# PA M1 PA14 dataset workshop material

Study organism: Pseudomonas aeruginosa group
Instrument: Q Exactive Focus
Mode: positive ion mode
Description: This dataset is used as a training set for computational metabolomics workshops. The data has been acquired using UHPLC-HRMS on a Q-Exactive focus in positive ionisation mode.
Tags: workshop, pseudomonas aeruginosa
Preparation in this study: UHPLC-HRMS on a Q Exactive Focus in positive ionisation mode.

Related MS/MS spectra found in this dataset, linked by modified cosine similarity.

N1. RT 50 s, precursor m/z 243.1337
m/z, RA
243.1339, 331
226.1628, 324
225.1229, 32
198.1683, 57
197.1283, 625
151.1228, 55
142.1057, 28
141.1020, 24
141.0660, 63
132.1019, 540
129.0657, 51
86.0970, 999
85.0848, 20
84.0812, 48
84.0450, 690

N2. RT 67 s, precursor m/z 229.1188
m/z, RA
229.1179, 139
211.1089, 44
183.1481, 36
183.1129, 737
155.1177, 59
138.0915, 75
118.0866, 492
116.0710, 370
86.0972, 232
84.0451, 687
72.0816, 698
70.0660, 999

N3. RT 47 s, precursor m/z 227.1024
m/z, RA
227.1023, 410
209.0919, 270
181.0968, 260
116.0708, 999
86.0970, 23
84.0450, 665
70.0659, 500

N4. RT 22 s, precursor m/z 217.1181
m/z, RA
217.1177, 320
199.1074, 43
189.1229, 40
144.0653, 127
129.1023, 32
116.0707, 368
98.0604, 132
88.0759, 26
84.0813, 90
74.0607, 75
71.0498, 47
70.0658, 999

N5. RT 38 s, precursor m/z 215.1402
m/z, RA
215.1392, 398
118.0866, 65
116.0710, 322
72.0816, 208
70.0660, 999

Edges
N3 to N1: +16.0313, +CH4
N3 to N2: +2.0164, +H2
N5 to N2: +13.9787, +O -H2
N5 to N4: +1.9779, +O -CH2

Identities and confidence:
N3: C10H14N2O4, seen as [M+H]+. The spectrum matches PyroGlu-Pro, O=C1CCC(C(=O)N2CCCC2C(=O)O)N1 (MSI level 2). Belongs to Organic acids and derivatives > Carboxylic acids and derivatives.
N1: Composition C11H19N2O4+; not identified further. Likely class: Carboxylic acids and derivatives. Possibly formed in the source.
N2: Composition C10H17N2O4+; not identified further. Likely class: Carboxylic acids and derivatives. (p = 1.00)
N5: Composition C10H19N2O3+; not identified further. Likely class: Carboxylic acids and derivatives.
N4: Level 3: related to the [M+H]+ ion of H-Pro-Val-OH, CC(C)C(NC(=O)C1CCCN1)C(=O)O, with +O -CH2 (+1.9793 Da). That gives C9H16N2O4 ([M+H]+). The formula is firmer than the structure.
